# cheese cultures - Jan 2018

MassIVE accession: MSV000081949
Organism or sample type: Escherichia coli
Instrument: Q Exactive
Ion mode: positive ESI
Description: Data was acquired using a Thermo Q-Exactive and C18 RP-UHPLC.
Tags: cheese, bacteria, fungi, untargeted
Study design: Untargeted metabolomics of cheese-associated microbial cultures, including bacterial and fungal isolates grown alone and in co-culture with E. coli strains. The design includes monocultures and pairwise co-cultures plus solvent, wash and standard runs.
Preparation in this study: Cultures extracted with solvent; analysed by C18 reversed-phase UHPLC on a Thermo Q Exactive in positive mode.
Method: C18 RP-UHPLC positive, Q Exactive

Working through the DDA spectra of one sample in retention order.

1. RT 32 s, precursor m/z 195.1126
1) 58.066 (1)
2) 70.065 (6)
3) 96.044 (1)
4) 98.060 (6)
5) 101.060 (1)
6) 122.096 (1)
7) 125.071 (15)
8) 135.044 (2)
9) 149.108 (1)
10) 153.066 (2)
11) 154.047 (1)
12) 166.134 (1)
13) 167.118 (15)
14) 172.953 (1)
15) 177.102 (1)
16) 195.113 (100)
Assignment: Fragment formulas: 167.118 C9H15N2O+, 125.071 C6H9N2O+, 70.065 C4H8N+. Ion formula C10H15N2O2+; adduct and structure open.
Candidates for C10H14N2O2 [M+H]+, with the chance of each: O=C1C2CCCN2C(=O)C2CCCN12 (0.46); C=CCC1NC(=O)C2CCCN2C1=O (0.09); 3,6-bis(prop-2-enyl)piperazine-2,5-dione, C=CCC1NC(=O)C(CC=C)NC1=O (0.03); something else (0.42)

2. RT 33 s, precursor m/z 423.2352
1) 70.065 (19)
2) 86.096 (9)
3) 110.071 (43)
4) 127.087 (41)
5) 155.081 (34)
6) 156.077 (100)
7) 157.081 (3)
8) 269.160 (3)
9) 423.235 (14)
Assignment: Fragments: 156.077 C6H10N3O2+, 155.081 C7H11N2O2+, 127.087 C6H11N2O+, 110.071 C5H8N3+, 86.096 C5H12N+, 70.065 C4H8N+. Ion C19H31N6O5+, likely [M+H]+ of C19H30N6O5; structure open. Likely class: Polypeptides.
Candidates for C19H30N6O5 [M+H]+, with the chance of each: CC(C)CC(NC(=O)C1CCCN1C(=O)CN)C(=O)NC(Cc1cnc[nH]1)C(=O)O (in silico) (0.19); CCC(C)C(NC(=O)C1CCCN1C(=O)CN)C(=O)NC(Cc1cnc[nH]1)C(=O)O (in silico) (0.03); something else (0.78)

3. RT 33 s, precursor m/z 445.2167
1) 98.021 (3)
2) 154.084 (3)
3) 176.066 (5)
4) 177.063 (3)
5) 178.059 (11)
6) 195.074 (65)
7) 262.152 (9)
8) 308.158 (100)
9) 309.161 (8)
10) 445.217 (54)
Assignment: Ion C19H30N6NaO5+, likely [M+Na]+ of C19H30N6O5; structure open. This ion alone may not settle the call.

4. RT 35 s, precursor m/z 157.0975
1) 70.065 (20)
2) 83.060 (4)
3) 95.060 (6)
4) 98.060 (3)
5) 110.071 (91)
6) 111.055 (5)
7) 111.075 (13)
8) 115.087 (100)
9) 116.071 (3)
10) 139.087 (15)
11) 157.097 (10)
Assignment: Fragment formulas: 139.087 C7H11N2O+, 115.087 C5H11N2O+, 95.060 C5H7N2+, 70.065 C4H8N+. Ion formula C7H13N2O2+; adduct and structure open. May be an in-source fragment.

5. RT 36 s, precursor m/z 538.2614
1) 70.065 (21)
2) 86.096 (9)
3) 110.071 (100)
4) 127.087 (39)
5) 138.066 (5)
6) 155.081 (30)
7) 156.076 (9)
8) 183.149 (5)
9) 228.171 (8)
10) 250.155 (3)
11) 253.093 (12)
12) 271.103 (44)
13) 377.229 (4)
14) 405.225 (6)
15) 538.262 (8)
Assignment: Ion C23H36N7O8+, likely [M+H]+ of C23H35N7O8; structure open. Likely class: Polypeptides.
Candidates for C23H35N7O8 [M+H]+, with the chance of each: CC(C)CC(NC(=O)C1CCCN1C(=O)CN)C(=O)NC(Cc1cnc[nH]1)C(=O)NC(CC(=O)O)C(=O)O (in silico) (0.17); something else (0.83)
